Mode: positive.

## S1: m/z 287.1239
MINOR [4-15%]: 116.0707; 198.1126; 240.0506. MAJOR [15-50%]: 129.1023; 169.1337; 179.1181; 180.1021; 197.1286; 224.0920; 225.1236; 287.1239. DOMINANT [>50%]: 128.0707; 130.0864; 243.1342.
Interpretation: The ion is C12H19N2O6+. Estimated probability 0.99. tR 38 s.

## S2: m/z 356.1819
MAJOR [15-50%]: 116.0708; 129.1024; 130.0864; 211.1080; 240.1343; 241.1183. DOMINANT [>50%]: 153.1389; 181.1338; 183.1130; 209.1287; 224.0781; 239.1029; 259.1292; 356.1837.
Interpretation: Ion C16H26N3O6+, likely [M+H]+ of C16H25N3O6; structure open. Estimated probability 0.97. tR 40 s.

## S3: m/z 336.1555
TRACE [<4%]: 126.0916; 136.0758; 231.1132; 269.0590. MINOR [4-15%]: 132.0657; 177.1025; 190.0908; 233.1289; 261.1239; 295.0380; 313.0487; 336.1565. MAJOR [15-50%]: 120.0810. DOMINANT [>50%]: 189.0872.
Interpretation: Ion C16H22N3O5+, likely [M+H]+ of C16H21N3O5; structure open. Estimated probability 0.99. tR 47 s.
Ranked candidates for C16H21N3O5 [M+H]+: NC(Cc1ccccc1)C(=O)NCC(=O)N1CC(O)CC1C(=O)O (in silico) (0.14) | NC(Cc1ccccc1)C(=O)N1CC(O)CC1C(=O)NCC(=O)O (in silico) (0.06) | not listed (0.80)

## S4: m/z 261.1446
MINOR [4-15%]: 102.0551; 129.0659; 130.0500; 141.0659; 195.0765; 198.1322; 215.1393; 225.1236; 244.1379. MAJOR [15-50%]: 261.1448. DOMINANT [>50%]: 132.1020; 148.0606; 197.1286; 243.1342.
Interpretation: The ion is C11H21N2O5+. Estimated probability 1.00. tR 48 s.

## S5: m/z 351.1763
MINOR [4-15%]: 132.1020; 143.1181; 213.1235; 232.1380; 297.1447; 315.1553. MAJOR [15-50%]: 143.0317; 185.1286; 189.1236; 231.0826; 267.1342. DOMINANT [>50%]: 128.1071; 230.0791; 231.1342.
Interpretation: Ion C14H27N2O8+, likely [M+H]+ of C14H26N2O8; structure open. Estimated probability 0.96. tR 48 s.

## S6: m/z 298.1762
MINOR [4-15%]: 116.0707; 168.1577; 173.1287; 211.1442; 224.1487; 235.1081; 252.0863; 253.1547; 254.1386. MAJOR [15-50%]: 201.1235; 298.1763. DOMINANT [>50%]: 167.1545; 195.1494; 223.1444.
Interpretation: Ion formula probably C14H24N3O4+. Estimated probability 0.52. tR 50 s.

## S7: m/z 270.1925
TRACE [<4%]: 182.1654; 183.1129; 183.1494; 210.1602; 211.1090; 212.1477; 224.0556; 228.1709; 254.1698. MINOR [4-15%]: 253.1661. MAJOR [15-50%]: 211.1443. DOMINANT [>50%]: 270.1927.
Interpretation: Ion C12H24N5O2+, likely [M+H]+ of C12H23N5O2; structure open. Estimated probability 0.99. tR 51 s.
Ranked candidates for C12H23N5O2 [M+H]+: cyclo(L-Leu-Arg), CC(C)CC1NC(=O)C(CCCNC(=N)N)NC1=O (0.43) | CCC(C)C1NC(=O)C(CCCNC(=N)N)NC1=O (in silico) (0.04) | not listed (0.53)

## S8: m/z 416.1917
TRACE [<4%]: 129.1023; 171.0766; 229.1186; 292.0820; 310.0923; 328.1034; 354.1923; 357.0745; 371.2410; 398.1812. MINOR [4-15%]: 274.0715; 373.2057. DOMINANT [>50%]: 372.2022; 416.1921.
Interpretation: Not annotated. tR 55 s.

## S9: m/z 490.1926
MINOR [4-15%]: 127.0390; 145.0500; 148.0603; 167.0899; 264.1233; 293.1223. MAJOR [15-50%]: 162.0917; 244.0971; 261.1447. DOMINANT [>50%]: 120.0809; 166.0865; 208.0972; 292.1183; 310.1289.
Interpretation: Ion C21H32NO12+, likely [M+H]+ of C21H31NO12; structure open. Estimated probability 0.98. tR 57 s.
Ranked candidates for C21H31NO12 [M+H]+: O=C(O)C(Cc1ccccc1)NCC1(O)OCC(O)C(OC2OC(CO)C(O)C(O)C2O)C1O (0.09) | O=C(O)C(Cc1ccccc1)NC1OC(CO)C(OC2OC(CO)C(O)C(O)C2O)C(O)C1O (0.03) | not listed (0.88)

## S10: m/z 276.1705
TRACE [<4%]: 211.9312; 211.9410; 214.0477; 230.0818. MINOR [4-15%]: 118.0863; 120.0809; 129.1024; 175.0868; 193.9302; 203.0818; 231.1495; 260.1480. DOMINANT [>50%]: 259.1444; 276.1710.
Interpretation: The ion is C15H22N3O2+. Estimated probability 0.99. tR 61 s.
Ranked candidates for C15H21N3O2 [M+H]+: 3-(4-aminobutyl)-6-benzylpiperazine-2,5-dione, NCCCCC1NC(=O)C(Cc2ccccc2)NC1=O (0.39) | not listed (0.61)

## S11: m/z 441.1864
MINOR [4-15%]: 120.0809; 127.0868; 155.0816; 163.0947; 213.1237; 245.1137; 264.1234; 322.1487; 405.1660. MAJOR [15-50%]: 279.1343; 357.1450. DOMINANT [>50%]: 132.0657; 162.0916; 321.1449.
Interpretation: Ion C20H29N2O9+, likely [M+H]+ of C20H28N2O9; structure open. Estimated probability 0.98. tR 62 s.

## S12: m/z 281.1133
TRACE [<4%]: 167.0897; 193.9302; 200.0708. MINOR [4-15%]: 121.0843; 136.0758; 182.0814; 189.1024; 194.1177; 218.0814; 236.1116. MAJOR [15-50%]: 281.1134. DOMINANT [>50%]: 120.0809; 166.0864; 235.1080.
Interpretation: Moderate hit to Asp-Phe, NC(CC(=O)O)C(O)=NC(Cc1ccccc1)C(=O)O; C13H16N2O5 as [M+H]+. The formula is firmer than the structure. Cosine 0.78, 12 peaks. tR 75 s.

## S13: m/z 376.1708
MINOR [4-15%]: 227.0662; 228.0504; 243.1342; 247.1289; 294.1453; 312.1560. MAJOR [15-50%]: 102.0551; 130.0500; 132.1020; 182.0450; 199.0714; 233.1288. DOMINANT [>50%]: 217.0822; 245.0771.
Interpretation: Ion C15H26N3O8+, likely [M+H]+ of C15H25N3O8; structure open. Estimated probability 0.98. tR 76 s.

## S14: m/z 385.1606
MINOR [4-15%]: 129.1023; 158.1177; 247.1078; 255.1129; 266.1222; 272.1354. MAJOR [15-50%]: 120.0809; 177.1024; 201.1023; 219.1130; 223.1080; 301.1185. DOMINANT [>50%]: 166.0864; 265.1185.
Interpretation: Ion C17H25N2O8+, likely [M+H]+ of C17H24N2O8; structure open. Estimated probability 0.99. tR 78 s.

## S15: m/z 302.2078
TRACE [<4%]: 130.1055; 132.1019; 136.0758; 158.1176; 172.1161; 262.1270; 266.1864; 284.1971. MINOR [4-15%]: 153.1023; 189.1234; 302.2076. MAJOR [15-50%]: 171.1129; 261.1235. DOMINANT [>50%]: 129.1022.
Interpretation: The ion is C14H28N3O4+. Estimated probability 0.99. tR 84 s.

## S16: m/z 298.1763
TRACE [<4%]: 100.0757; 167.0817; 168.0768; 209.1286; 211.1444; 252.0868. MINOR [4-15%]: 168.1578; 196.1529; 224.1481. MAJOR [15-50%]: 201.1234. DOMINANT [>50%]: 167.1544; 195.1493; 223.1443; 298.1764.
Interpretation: Ion formula probably C14H24N3O4+. Estimated probability 0.52. tR 85 s.

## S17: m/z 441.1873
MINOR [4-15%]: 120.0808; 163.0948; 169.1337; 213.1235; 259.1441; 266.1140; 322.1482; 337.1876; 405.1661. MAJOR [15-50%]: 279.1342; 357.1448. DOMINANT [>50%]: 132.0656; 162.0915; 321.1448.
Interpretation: Ion C20H29N2O9+, likely [M+H]+ of C20H28N2O9; structure open. Likely class: Carboxylic acids and derivatives. Estimated probability 0.97. tR 89 s.

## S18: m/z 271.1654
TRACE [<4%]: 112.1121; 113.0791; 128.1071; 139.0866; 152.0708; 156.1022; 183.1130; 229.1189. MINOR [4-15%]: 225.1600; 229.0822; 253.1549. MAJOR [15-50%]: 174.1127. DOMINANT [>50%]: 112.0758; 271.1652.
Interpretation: Ion C13H23N2O4+, likely [M+H]+ of C13H22N2O4; structure open. Likely class: Carboxylic acids and derivatives. Estimated probability 0.98. tR 92 s.

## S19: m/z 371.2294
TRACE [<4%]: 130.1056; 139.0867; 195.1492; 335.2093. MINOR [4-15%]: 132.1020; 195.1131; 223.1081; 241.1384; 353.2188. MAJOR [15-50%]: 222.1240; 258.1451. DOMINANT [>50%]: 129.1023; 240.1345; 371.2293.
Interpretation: The ion is C17H31N4O5+. Estimated probability 1.00. tR 96 s.

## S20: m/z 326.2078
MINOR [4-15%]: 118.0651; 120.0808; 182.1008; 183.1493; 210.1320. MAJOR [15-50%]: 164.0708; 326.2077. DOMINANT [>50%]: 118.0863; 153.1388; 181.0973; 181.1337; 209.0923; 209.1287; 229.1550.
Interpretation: Ion C16H28N3O4+, likely [M+H]+ of C16H27N3O4; structure open. Estimated probability 0.97. tR 98 s.

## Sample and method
Source: Lysinibacillus sp. YR326
MS platform: Q Exactive
Strain: Lysinibacillus sp. YR326
Extract: methanol-water (1:1)
Material: culture supernatant
Method: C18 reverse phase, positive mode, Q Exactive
Medium: R2A
Dataset: Populus trees 153 microbial isolates
Tags: Populus tree, Plant-microbiome
MassIVE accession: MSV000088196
